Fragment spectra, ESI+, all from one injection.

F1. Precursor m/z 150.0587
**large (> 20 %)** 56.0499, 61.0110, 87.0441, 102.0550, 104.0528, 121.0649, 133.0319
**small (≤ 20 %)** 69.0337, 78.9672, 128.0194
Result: [M+H]+ of C5H11NO2S. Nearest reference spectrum Methionine, CSCCC(N)C(=O)O; the fit is partial, so an isomer is as likely. RT 0.3 min.
Peak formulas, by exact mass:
  m/z 56.0499 C3H6N+
  m/z 61.0110 C2H5S+
  m/z 102.0550 C4H8NO2+
  m/z 104.0528 C4H10NS+
  m/z 133.0319 C5H9O2S+

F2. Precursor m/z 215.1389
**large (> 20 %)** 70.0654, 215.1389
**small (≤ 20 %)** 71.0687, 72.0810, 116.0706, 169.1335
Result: Likely formula C10H18N2O3 ([M+H]+, ion C10H19N2O3+). Likely class: Carboxylic acids and derivatives. RT 0.4 min.
Peak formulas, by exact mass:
  m/z 70.0654 C4H8N+
  m/z 72.0810 C4H10N+
  m/z 116.0706 C5H10NO2+
  m/z 215.1389 C10H19N2O3+ precursor
Candidates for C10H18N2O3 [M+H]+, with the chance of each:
  0.16 H-Pro-Val-OH, CC(C)C(NC(=O)C1CCCN1)C(=O)O
  0.84 none of these

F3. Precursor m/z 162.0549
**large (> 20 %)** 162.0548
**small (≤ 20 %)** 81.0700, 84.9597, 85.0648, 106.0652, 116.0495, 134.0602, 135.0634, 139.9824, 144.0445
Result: Composition C9H8NO2+; not identified further. RT 0.5 min.
Peak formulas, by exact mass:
  m/z 106.0652 C7H8N+
  m/z 116.0495 C8H6N+
  m/z 134.0602 C8H8NO+
  m/z 144.0445 C9H6NO+
  m/z 162.0548 C9H8NO2+ precursor

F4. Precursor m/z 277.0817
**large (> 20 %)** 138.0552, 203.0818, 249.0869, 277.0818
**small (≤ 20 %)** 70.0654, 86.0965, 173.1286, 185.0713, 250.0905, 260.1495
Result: Likely formula C13H12N2O5 ([M+H]+, ion C13H13N2O5+). RT 0.5 min.
Peak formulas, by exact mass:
  m/z 70.0654 C4H8N+
  m/z 138.0552 C7H8NO2+
  m/z 185.0713 C11H9N2O+
  m/z 203.0818 C11H11N2O2+
  m/z 249.0869 C12H13N2O4+
  m/z 277.0818 C13H13N2O5+ precursor

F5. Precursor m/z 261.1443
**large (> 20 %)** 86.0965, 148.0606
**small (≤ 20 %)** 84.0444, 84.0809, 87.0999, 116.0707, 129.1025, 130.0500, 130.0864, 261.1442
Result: Level 3: C11H20N2O5 | [M+H]+ | Leu-Glu or isomer | CC(C)CC(N)C(=O)NC(CCC(=O)O)C(=O)O. Belongs to Organic acids and derivatives / Carboxylic acids and derivatives. RT 0.4 min.
Peak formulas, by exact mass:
  m/z 84.0444 C4H6NO+
  m/z 84.0809 C5H10N+
  m/z 86.0965 C5H12N+
  m/z 116.0707 C5H10NO2+
  m/z 129.1025 C6H13N2O+
  m/z 130.0500 C5H8NO3+
  m/z 130.0864 C6H12NO2+
  m/z 148.0606 C5H10NO4+
  m/z 261.1442 C11H21N2O5+ precursor

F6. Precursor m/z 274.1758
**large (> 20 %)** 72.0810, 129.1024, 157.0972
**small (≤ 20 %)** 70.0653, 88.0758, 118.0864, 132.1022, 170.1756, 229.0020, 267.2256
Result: Likely formula C12H23N3O4 ([M+H]+, ion C12H24N3O4+). RT 0.8 min.
Peak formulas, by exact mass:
  m/z 70.0653 C4H8N+
  m/z 72.0810 C4H10N+
  m/z 88.0758 C4H10NO+
  m/z 118.0864 C5H12NO2+
  m/z 129.1024 C6H13N2O+
  m/z 132.1022 C6H14NO2+
  m/z 157.0972 C7H13N2O2+
Candidates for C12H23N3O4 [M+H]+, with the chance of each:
  0.45 Gly-Val-Val, CC(C)C(NC(=O)C(NC(=O)CN)C(C)C)C(=O)O
  0.05 Val-Gly-Val, CC(C)C(N)C(=O)NCC(=O)NC(C(=O)O)C(C)C
  0.50 none of these

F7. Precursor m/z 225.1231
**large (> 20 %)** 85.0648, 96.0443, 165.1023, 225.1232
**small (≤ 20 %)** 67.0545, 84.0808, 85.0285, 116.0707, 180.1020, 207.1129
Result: Composition C11H17N2O3+; not identified further. RT 0.3 min.
Peak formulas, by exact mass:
  m/z 67.0545 C5H7+
  m/z 84.0808 C5H10N+
  m/z 85.0285 C4H5O2+
  m/z 85.0648 C5H9O+
  m/z 96.0443 C5H6NO+
  m/z 116.0707 C5H10NO2+
  m/z 165.1023 C9H13N2O+
  m/z 180.1020 C10H14NO2+
  m/z 207.1129 C11H15N2O2+
  m/z 225.1232 C11H17N2O3+ precursor

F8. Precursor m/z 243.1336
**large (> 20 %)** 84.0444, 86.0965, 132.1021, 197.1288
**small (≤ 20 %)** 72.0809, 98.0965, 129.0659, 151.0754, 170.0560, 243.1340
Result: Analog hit: Pyroglutamylvaline | CC(C)C(NC(=O)C1CCC(=O)N1)C(=O)O | [M+H]+ | delta +14.0157 | +CH2. That gives C11H18N2O4 ([M+H]+). The scaffold is a hypothesis. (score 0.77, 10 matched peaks). RT 0.7 min.
Peak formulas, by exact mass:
  m/z 72.0809 C4H10N+
  m/z 84.0444 C4H6NO+
  m/z 86.0965 C5H12N+
  m/z 129.0659 C5H9N2O2+
  m/z 132.1021 C6H14NO2+
  m/z 197.1288 C10H17N2O2+
  m/z 243.1340 C11H19N2O4+ precursor

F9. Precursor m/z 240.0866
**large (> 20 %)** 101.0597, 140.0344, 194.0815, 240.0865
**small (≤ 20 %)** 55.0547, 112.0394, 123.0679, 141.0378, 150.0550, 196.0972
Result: Likely formula C11H13NO5 ([M+H]+, ion C11H14NO5+). Likely class: Pyridines and derivatives. RT 0.3 min.
Peak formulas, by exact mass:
  m/z 55.0547 C4H7+
  m/z 101.0597 C5H9O2+
  m/z 112.0394 C5H6NO2+
  m/z 140.0344 C6H6NO3+
  m/z 150.0550 C8H8NO2+
  m/z 194.0815 C10H12NO3+
  m/z 196.0972 C10H14NO3+
  m/z 240.0865 C11H14NO5+ precursor

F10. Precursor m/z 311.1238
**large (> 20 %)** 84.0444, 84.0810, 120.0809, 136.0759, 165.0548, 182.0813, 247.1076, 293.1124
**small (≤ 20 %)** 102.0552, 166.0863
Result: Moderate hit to alpha-Glutamyl-Tyrosine, NC(CCC(=O)O)C(=O)NC(Cc1ccc(O)cc1)C(=O)O; C14H18N2O6 as [M+H]+. The formula is firmer than the structure. Belongs to Carboxylic acids and derivatives. RT 0.5 min.
Peak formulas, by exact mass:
  m/z 84.0444 C4H6NO+
  m/z 84.0810 C5H10N+
  m/z 102.0552 C4H8NO2+
  m/z 120.0809 C8H10N+
  m/z 136.0759 C8H10NO+
  m/z 165.0548 C9H9O3+
  m/z 166.0863 C9H12NO2+
  m/z 182.0813 C9H12NO3+
  m/z 247.1076 C13H15N2O3+

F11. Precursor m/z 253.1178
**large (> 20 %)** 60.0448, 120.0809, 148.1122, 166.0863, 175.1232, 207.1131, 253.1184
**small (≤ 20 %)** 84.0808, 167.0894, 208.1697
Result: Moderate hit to Ser-phe, NC(CO)C(=O)NC(Cc1ccccc1)C(=O)O; C12H16N2O4 as [M+H]+. The formula is firmer than the structure. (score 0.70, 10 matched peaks). RT 0.8 min.
Peak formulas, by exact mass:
  m/z 60.0448 C2H6NO+
  m/z 84.0808 C5H10N+
  m/z 120.0809 C8H10N+
  m/z 166.0863 C9H12NO2+
  m/z 207.1131 C11H15N2O2+
  m/z 253.1184 C12H17N2O4+ precursor

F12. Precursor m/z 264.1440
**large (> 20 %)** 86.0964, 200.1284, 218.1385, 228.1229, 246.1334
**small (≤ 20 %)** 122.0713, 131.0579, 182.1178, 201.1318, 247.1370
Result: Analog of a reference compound (CC(C)(C)C(N)C(=O)OCC(=O)C(O)C(O)C(O)CO); mass difference -30.0106, -CH2O. Formula C11H21NO6, [M+H]+. Treat the relationship as a lead only. RT 0.4 min.
Peak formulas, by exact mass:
  m/z 86.0964 C5H12N+
  m/z 182.1178 C10H16NO2+
  m/z 200.1284 C10H18NO3+
  m/z 218.1385 C10H20NO4+
  m/z 228.1229 C11H18NO4+
  m/z 246.1334 C11H20NO5+

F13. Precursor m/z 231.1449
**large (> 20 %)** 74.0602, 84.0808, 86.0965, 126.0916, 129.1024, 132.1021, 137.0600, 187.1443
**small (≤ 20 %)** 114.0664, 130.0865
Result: Likely formula C9H18N4O3 ([M+H]+, ion C9H19N4O3+). Likely class: Carboxylic acids and derivatives. RT 0.5 min.
Peak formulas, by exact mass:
  m/z 74.0602 C3H8NO+
  m/z 84.0808 C5H10N+
  m/z 86.0965 C5H12N+
  m/z 114.0664 C4H8N3O+
  m/z 126.0916 C7H12NO+
  m/z 129.1024 C6H13N2O+
  m/z 130.0865 C6H12NO2+
  m/z 132.1021 C6H14NO2+
Candidates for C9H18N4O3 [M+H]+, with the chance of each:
  0.21 CC(C)C(NC(=O)CN(C)C(=N)N)C(=O)O
  0.06 CC(NC(=N)N)C(=O)NC(C(=O)O)C(C)C (in silico)
  0.73 none of these

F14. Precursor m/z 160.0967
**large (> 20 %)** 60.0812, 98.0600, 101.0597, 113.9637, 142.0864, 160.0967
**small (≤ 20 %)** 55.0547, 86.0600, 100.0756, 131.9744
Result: Likely formula C7H13NO3 ([M+H]+, ion C7H14NO3+). RT 0.4 min.
Peak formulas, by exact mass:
  m/z 55.0547 C4H7+
  m/z 60.0812 C3H10N+
  m/z 86.0600 C4H8NO+
  m/z 98.0600 C5H8NO+
  m/z 100.0756 C5H10NO+
  m/z 101.0597 C5H9O2+
  m/z 142.0864 C7H12NO2+
  m/z 160.0967 C7H14NO3+ precursor
Candidates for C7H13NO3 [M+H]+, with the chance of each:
  0.12 1-(2,3-dihydroxypropyl)pyrrolidin-2-one, O=C1CCCN1CC(O)CO (in silico)
  0.88 none of these

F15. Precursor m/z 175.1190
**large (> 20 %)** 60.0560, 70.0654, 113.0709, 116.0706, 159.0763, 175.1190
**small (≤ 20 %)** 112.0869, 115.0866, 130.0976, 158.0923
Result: Level 3: C6H14N4O2 | [M+H]+ | Arginine or isomer | N=C(N)NCCCC(N)C(=O)O. Class: Organic acids and derivatives > Carboxylic acids and derivatives. RT 0.2 min.
Peak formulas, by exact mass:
  m/z 70.0654 C4H8N+
  m/z 112.0869 C5H10N3+
  m/z 113.0709 C5H9N2O+
  m/z 115.0866 C5H11N2O+
  m/z 116.0706 C5H10NO2+
  m/z 130.0976 C5H12N3O+
  m/z 158.0923 C6H12N3O2+
  m/z 175.1190 C6H15N4O2+ precursor

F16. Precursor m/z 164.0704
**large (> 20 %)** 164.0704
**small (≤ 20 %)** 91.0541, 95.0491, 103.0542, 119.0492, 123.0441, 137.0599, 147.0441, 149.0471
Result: Composition C9H10NO2+; not identified further. RT 0.4 min.
Peak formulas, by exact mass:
  m/z 91.0541 C7H7+
  m/z 95.0491 C6H7O+
  m/z 119.0492 C8H7O+
  m/z 123.0441 C7H7O2+
  m/z 137.0599 C8H9O2+
  m/z 147.0441 C9H7O2+
  m/z 164.0704 C9H10NO2+ precursor

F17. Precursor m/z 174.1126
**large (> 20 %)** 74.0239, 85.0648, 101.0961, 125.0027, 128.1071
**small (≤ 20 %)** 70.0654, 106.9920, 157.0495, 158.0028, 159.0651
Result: Likely formula C8H15NO3 ([M+H]+, ion C8H16NO3+). Likely class: Carboxylic acids and derivatives. RT 0.6 min.
Peak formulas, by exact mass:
  m/z 70.0654 C4H8N+
  m/z 74.0239 C2H4NO2+
  m/z 85.0648 C5H9O+
  m/z 101.0961 C6H13O+
  m/z 128.1071 C7H14NO+
Candidates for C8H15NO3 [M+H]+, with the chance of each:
  0.13 2-amino-4-oxooctanoic acid, CCCCC(=O)CC(N)C(=O)O
  0.05 CC(C)CC(=O)CC(N)C(=O)O (in silico)
  0.82 none of these

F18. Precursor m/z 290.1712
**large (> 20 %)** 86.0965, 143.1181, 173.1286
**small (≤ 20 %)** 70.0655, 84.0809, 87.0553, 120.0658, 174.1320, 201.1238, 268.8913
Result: Likely formula C12H23N3O5 ([M+H]+, ion C12H24N3O5+). Likely class: Carboxylic acids and derivatives. RT 0.6 min.
Peak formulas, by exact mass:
  m/z 70.0655 C4H8N+
  m/z 84.0809 C5H10N+
  m/z 86.0965 C5H12N+
  m/z 87.0553 C3H7N2O+
  m/z 120.0658 C4H10NO3+
  m/z 143.1181 C7H15N2O+
  m/z 173.1286 C8H17N2O2+
  m/z 201.1238 C9H17N2O3+
Candidates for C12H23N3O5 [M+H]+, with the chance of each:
  0.08 Leu-Ser-Ala, CC(C)CC(N)C(=O)NC(CO)C(=O)NC(C)C(=O)O
  0.07 Ser-Leu-Ala, CC(C)CC(NC(=O)C(N)CO)C(=O)NC(C)C(=O)O
  0.06 Gly-Leu-Thr, CC(C)CC(NC(=O)CN)C(=O)NC(C(=O)O)C(C)O
  0.79 none of these

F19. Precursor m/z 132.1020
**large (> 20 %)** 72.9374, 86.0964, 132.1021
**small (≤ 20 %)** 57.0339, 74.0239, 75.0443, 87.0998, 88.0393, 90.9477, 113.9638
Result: Composition C6H14NO2+; not identified further. Likely class: Carboxylic acids and derivatives. Possibly formed in the source. RT 0.6 min.
Peak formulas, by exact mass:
  m/z 57.0339 C3H5O+
  m/z 74.0239 C2H4NO2+
  m/z 75.0443 C3H7O2+
  m/z 86.0964 C5H12N+
  m/z 88.0393 C3H6NO2+
  m/z 132.1021 C6H14NO2+ precursor

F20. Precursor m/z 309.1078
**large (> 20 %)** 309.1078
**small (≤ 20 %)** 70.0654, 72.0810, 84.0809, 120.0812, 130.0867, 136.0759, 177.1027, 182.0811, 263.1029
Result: Best ion formula, uncertain: C14H17N2O6+. RT 0.6 min.
Peak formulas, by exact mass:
  m/z 70.0654 C4H8N+
  m/z 72.0810 C4H10N+
  m/z 84.0809 C5H10N+
  m/z 120.0812 C8H10N+
  m/z 130.0867 C6H12NO2+
  m/z 136.0759 C8H10NO+
  m/z 177.1027 C10H13N2O+
  m/z 182.0811 C9H12NO3+
  m/z 263.1029 C13H15N2O4+
  m/z 309.1078 C14H17N2O6+ precursor
Candidates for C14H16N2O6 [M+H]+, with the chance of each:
  0.08 O=C(O)C1=NC(C(=O)O)CC(C=CN2CCCC2C(=O)O)=C1
  0.05 Indicaxanthin, O=C([O-])C1=CC(=CC=[N+]2CCCC2C(=O)O)CC(C(=O)O)N1
  0.87 none of these

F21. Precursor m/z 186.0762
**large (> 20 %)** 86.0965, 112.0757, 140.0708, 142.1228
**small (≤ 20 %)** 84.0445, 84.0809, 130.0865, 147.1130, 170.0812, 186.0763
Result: Composition C8H12NO4+; not identified further. RT 0.4 min.
Peak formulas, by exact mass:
  m/z 84.0445 C4H6NO+
  m/z 84.0809 C5H10N+
  m/z 86.0965 C5H12N+
  m/z 112.0757 C6H10NO+
  m/z 130.0865 C6H12NO2+
  m/z 140.0708 C7H10NO2+
  m/z 186.0763 C8H12NO4+ precursor
Candidates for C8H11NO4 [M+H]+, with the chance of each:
  0.23 1-(2-oxopropanoyl)pyrrolidine-2-carboxylic acid, CC(=O)C(=O)N1CCCC1C(=O)O
  0.77 none of these

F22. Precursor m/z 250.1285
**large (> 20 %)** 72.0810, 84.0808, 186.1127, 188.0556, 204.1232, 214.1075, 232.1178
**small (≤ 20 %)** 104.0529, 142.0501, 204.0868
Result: Likely formula C10H19NO6 ([M+H]+, ion C10H20NO6+). Likely class: Carboxylic acids and derivatives. RT 0.3 min.
Peak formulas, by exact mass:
  m/z 72.0810 C4H10N+
  m/z 84.0808 C5H10N+
  m/z 186.1127 C9H16NO3+
  m/z 188.0556 C7H10NO5+
  m/z 204.0868 C8H14NO5+
  m/z 204.1232 C9H18NO4+
  m/z 214.1075 C10H16NO4+
  m/z 232.1178 C10H18NO5+
Candidates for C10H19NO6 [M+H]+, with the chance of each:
  0.14 CC(C)C(NCC1(O)OCC(O)C1O)C(=O)O (in silico)
  0.13 CC(C)C(NCC(=O)C(O)C(O)CO)C(=O)O
  0.04 O=C(O)CCCCNCC1(O)OCC(O)C1O
  0.69 none of these

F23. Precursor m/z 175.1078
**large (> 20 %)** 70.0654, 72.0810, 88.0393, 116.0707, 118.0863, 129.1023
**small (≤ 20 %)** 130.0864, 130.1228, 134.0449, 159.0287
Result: Formula C7H14N2O3, ion [M+H]+. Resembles Gly-Val (O=C(CN)NC(C(=O)O)C(C)C) but not peak for peak; possibly an isomer. RT 0.4 min.
Peak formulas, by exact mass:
  m/z 70.0654 C4H8N+
  m/z 72.0810 C4H10N+
  m/z 116.0707 C5H10NO2+
  m/z 118.0863 C5H12NO2+
  m/z 129.1023 C6H13N2O+
  m/z 130.0864 C6H12NO2+

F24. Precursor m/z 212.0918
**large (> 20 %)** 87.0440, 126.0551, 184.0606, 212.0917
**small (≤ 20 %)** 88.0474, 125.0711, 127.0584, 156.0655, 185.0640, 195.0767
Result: Composition C10H14NO4+; not identified further. RT 0.4 min.
Peak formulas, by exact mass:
  m/z 87.0440 C4H7O2+
  m/z 126.0551 C6H8NO2+
  m/z 156.0655 C7H10NO3+
  m/z 184.0606 C8H10NO4+
  m/z 212.0917 C10H14NO4+ precursor

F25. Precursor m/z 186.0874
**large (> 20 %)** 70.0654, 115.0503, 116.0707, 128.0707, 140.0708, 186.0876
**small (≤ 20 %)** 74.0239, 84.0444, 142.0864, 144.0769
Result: Best ion formula, uncertain: C7H12N3O3+. RT 0.3 min.
Peak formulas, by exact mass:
  m/z 70.0654 C4H8N+
  m/z 74.0239 C2H4NO2+
  m/z 84.0444 C4H6NO+
  m/z 115.0503 C4H7N2O2+
  m/z 116.0707 C5H10NO2+
  m/z 128.0707 C6H10NO2+
  m/z 144.0769 C5H10N3O2+
  m/z 186.0876 C7H12N3O3+ precursor

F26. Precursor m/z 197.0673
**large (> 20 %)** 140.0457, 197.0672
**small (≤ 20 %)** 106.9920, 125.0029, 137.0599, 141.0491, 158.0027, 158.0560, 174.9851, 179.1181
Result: Likely formula C7H8N4O3 ([M+H]+, ion C7H9N4O3+). RT 0.9 min.
Peak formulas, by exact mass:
  m/z 140.0457 C5H6N3O2+
  m/z 158.0560 C5H8N3O3+
  m/z 197.0672 C7H9N4O3+ precursor
Candidates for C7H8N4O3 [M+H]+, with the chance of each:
  0.21 1,7-dimethyluric acid, Cn1c(=O)[nH]c2[nH]c(=O)n(C)c2c1=O
  0.04 1,9-dimethyluric acid, Cn1c(=O)[nH]c2c([nH]c(=O)n2C)c1=O
  0.04 1,3-dimethyluric acid, Cn1c(=O)c2[nH]c(=O)[nH]c2n(C)c1=O
  0.71 none of these

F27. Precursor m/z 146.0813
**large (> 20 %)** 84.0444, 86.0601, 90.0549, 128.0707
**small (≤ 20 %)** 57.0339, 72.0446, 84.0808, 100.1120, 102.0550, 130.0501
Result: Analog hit: N-acetyl-dl-glutamic acid | CC(=O)NC(CCC(=O)O)C(=O)O | [M+H]+ | delta -43.9898 | -CO2. Likely C6H11NO3, observed as [M+H]+. The scaffold is a hypothesis. RT 0.4 min.
Peak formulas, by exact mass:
  m/z 57.0339 C3H5O+
  m/z 72.0446 C3H6NO+
  m/z 84.0444 C4H6NO+
  m/z 84.0808 C5H10N+
  m/z 86.0601 C4H8NO+
  m/z 90.0549 C3H8NO2+
  m/z 102.0550 C4H8NO2+
  m/z 128.0707 C6H10NO2+
  m/z 130.0501 C5H8NO3+

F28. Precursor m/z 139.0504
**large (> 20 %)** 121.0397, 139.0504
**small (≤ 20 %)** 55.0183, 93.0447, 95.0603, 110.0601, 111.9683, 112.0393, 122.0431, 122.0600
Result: C6H6N2O2, seen as [M+H]+. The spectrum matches Urocanic acid, O=C(O)C=Cc1c[nH]cn1 (MSI level 2). Belongs to Azoles. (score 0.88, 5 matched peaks). RT 0.3 min.
Peak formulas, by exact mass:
  m/z 93.0447 C5H5N2+
  m/z 95.0603 C5H7N2+
  m/z 121.0397 C6H5N2O+
  m/z 139.0504 C6H7N2O2+ precursor

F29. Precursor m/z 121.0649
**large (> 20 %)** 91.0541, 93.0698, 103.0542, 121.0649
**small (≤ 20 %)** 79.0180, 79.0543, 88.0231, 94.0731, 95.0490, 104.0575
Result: Composition C8H9O+; not identified further. RT 0.4 min.
Peak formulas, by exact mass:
  m/z 79.0180 C5H3O+
  m/z 79.0543 C6H7+
  m/z 91.0541 C7H7+
  m/z 93.0698 C7H9+
  m/z 95.0490 C6H7O+
  m/z 103.0542 C8H7+
  m/z 121.0649 C8H9O+ precursor

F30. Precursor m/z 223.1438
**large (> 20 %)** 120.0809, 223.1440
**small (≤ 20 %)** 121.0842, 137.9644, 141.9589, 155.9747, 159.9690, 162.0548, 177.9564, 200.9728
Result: Composition C12H19N2O2+; not identified further. RT 0.6 min.
Peak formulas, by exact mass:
  m/z 120.0809 C8H10N+
  m/z 223.1440 C12H19N2O2+ precursor

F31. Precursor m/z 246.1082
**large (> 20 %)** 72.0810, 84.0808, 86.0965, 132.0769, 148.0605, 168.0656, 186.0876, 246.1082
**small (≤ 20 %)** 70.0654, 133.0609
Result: Composition C9H16N3O5+; not identified further. RT 0.3 min.
Peak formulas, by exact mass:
  m/z 70.0654 C4H8N+
  m/z 72.0810 C4H10N+
  m/z 84.0808 C5H10N+
  m/z 86.0965 C5H12N+
  m/z 132.0769 C4H10N3O2+
  m/z 133.0609 C4H9N2O3+
  m/z 148.0605 C5H10NO4+
  m/z 168.0656 C8H10NO3+
  m/z 186.0876 C7H12N3O3+
  m/z 246.1082 C9H16N3O5+ precursor

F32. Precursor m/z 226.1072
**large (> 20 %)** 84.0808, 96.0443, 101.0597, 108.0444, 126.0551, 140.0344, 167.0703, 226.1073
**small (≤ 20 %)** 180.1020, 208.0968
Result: Composition C11H16NO4+; not identified further. RT 0.4 min.
Peak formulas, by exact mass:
  m/z 84.0808 C5H10N+
  m/z 96.0443 C5H6NO+
  m/z 101.0597 C5H9O2+
  m/z 108.0444 C6H6NO+
  m/z 126.0551 C6H8NO2+
  m/z 140.0344 C6H6NO3+
  m/z 167.0703 C9H11O3+
  m/z 180.1020 C10H14NO2+
  m/z 208.0968 C11H14NO3+
  m/z 226.1073 C11H16NO4+ precursor

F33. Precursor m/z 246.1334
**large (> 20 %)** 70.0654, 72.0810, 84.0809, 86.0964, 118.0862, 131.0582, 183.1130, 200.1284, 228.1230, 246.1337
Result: Composition C11H20NO5+; not identified further. RT 0.4 min.
Peak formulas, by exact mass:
  m/z 70.0654 C4H8N+
  m/z 72.0810 C4H10N+
  m/z 84.0809 C5H10N+
  m/z 86.0964 C5H12N+
  m/z 118.0862 C5H12NO2+
  m/z 200.1284 C10H18NO3+
  m/z 228.1230 C11H18NO4+
  m/z 246.1337 C11H20NO5+ precursor

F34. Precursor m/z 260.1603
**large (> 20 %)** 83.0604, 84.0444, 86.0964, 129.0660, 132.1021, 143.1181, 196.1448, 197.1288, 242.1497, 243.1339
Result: Likely formula C11H21N3O4 ([M+H]+, ion C11H22N3O4+). RT 0.5 min.
Peak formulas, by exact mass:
  m/z 83.0604 C4H7N2+
  m/z 84.0444 C4H6NO+
  m/z 86.0964 C5H12N+
  m/z 129.0660 C5H9N2O2+
  m/z 132.1021 C6H14NO2+
  m/z 143.1181 C7H15N2O+
  m/z 196.1448 C10H18N3O+
  m/z 197.1288 C10H17N2O2+
  m/z 242.1497 C11H20N3O3+
  m/z 243.1339 C11H19N2O4+
Candidates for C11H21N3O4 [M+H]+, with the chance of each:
  0.10 Gln-Ile, CCC(C)C(NC(=O)C(N)CCC(N)=O)C(=O)O
  0.06 Gln-Leu, CC(C)CC(NC(=O)C(N)CCC(N)=O)C(=O)O
  0.84 none of these

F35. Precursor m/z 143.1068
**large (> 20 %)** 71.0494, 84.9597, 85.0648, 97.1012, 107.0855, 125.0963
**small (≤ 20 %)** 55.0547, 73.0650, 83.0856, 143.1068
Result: Likely formula C8H14O2 ([M+H]+, ion C8H15O2+). RT 0.9 min.
Peak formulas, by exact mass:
  m/z 55.0547 C4H7+
  m/z 71.0494 C4H7O+
  m/z 73.0650 C4H9O+
  m/z 83.0856 C6H11+
  m/z 85.0648 C5H9O+
  m/z 97.1012 C7H13+
  m/z 107.0855 C8H11+
  m/z 125.0963 C8H13O+
  m/z 143.1068 C8H15O2+ precursor

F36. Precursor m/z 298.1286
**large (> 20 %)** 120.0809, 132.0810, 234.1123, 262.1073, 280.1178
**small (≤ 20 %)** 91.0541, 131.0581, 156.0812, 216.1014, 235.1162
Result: Likely formula C14H19NO6 ([M+H]+, ion C14H20NO6+). Likely class: Carboxylic acids and derivatives. RT 0.6 min.
Peak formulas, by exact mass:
  m/z 91.0541 C7H7+
  m/z 120.0809 C8H10N+
  m/z 132.0810 C9H10N+
  m/z 156.0812 C11H10N+
  m/z 216.1014 C13H14NO2+
  m/z 234.1123 C13H16NO3+
  m/z 262.1073 C14H16NO4+
  m/z 280.1178 C14H18NO5+
Candidates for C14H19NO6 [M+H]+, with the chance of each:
  0.24 O=C(O)C(Cc1ccccc1)NCC1(O)OCC(O)C1O
  0.19 O=C(O)C(Cc1ccccc1)NCC(=O)C(O)C(O)CO
  0.57 none of these

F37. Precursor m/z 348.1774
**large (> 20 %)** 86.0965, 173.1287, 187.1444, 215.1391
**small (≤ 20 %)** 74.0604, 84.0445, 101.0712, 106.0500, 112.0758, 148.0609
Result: Likely formula C14H25N3O7 ([M+H]+, ion C14H26N3O7+). Likely class: Polypeptides. RT 0.5 min.
Peak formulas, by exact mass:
  m/z 74.0604 C3H8NO+
  m/z 84.0445 C4H6NO+
  m/z 86.0965 C5H12N+
  m/z 101.0712 C4H9N2O+
  m/z 106.0500 C3H8NO3+
  m/z 112.0758 C6H10NO+
  m/z 148.0609 C5H10NO4+
  m/z 173.1287 C8H17N2O2+
  m/z 187.1444 C9H19N2O2+
  m/z 215.1391 C10H19N2O3+
Candidates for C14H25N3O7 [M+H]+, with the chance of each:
  0.10 Ile-Thr-Asp, CCC(C)C(N)C(=O)NC(C(=O)NC(CC(=O)O)C(=O)O)C(C)O
  0.07 Leu-Thr-Asp, CC(C)CC(N)C(=O)NC(C(=O)NC(CC(=O)O)C(=O)O)C(C)O
  0.83 none of these

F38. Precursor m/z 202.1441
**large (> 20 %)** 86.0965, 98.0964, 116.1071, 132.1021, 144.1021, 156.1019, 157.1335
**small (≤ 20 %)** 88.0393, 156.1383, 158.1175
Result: Likely formula C10H19NO3 ([M+H]+, ion C10H20NO3+). Likely class: Carboxylic acids and derivatives. RT 0.5 min.
Peak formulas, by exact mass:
  m/z 86.0965 C5H12N+
  m/z 88.0393 C3H6NO2+
  m/z 98.0964 C6H12N+
  m/z 116.1071 C6H14NO+
  m/z 132.1021 C6H14NO2+
  m/z 144.1021 C7H14NO2+
  m/z 156.1019 C8H14NO2+
  m/z 156.1383 C9H18NO+
  m/z 158.1175 C8H16NO2+
Candidates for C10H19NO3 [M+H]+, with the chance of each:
  0.11 3-methyl-2-(2-methylpropanoylamino)pentanoic acid, CCC(C)C(NC(=O)C(C)C)C(=O)O
  0.09 CC(=O)CCNC(CC(C)C)C(=O)O (in silico)
  0.08 C4:0 N-Acyl Leucine, CCCC(=O)NC(CC(C)C)C(=O)O
  0.04 N-butyryl-isoleucine, CCCC(=O)NC(C(=O)O)C(C)CC
  0.68 none of these

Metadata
Species: Homo sapiens
Acquired on: Q Exactive
This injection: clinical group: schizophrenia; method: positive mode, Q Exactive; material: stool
Title: Schizophrenia and aging study
MassIVE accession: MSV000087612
